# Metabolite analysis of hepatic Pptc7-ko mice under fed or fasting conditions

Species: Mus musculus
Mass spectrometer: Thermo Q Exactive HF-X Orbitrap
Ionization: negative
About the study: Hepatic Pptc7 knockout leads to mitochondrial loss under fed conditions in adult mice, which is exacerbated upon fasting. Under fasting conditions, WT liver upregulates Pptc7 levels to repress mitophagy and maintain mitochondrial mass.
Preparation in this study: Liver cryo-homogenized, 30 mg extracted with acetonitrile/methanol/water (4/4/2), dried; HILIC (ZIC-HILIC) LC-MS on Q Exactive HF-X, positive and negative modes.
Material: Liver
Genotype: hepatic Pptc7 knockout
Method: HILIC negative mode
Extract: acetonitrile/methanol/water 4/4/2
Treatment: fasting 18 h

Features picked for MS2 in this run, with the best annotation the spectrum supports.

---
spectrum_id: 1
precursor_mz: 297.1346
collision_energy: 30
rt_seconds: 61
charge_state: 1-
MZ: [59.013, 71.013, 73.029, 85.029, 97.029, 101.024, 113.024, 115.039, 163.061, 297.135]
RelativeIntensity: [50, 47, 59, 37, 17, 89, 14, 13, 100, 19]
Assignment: Ion formula C15H21O6-; adduct and structure open. Confidence 1.00.
Peak formulas, by exact mass: 59.013: C2H3O2- | 71.013: C3H3O2- | 73.029: C3H5O2- | 85.029: C4H5O2- | 97.029: C5H5O2- | 101.024: C4H5O3- | 113.024: C5H5O3- | 115.039: C5H7O3- | 163.061: C6H11O5- | 297.135: precursor

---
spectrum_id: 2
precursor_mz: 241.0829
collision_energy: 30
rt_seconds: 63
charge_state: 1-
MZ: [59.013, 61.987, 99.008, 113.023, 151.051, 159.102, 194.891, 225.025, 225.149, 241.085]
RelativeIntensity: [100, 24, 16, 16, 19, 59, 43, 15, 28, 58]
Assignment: Ion formula C10H13N2O5-; adduct and structure open. Confidence 0.99.
Peak formulas, by exact mass: 59.013: C2H3O2- | 99.008: C4H3O3- | 113.023: C5H5O3- | 151.051: C7H7N2O2- | 241.085: precursor

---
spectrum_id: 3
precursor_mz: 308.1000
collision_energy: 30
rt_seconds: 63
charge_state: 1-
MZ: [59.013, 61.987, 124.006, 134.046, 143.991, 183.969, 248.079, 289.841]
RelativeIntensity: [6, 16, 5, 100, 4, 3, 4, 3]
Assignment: Ion formula C12H14N5O5-; adduct and structure open. Likely class: Purine nucleosides. Confidence 0.99.
Peak formulas, by exact mass: 59.013: C2H3O2- | 134.046: C5H4N5-

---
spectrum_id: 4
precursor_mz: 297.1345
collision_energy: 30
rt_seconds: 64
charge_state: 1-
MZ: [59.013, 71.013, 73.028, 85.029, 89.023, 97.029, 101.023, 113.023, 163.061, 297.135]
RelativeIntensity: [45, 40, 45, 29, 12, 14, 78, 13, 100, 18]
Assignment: C15H21O6-; most likely C15H22O6 as [M-H]-. No structure assigned. Confidence 0.99.
Peak formulas, by exact mass: 59.013: C2H3O2- | 71.013: C3H3O2- | 73.028: C3H5O2- | 85.029: C4H5O2- | 89.023: C3H5O3- | 97.029: C5H5O2- | 101.023: C4H5O3- | 113.023: C5H5O3- | 163.061: C6H11O5- | 297.135: precursor

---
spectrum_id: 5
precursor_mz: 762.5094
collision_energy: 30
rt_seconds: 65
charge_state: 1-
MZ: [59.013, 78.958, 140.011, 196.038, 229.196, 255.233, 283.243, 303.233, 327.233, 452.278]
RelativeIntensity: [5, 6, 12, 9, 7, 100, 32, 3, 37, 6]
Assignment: phosphatidylethanolamine; PE 16:0_22:6; C43H74NO8P; [M-H]-. Chain lengths come from the fragments; sn-positions and double-bond positions are open.
Peak formulas, by exact mass: 59.013: C2H3O2- | 78.958: O3P- | 140.011: C2H7NO4P- | 196.038: C5H11NO5P- | 229.196: C17H25- | 255.233: C16H31O2- | 283.243: C21H31- | 327.233: C22H31O2-
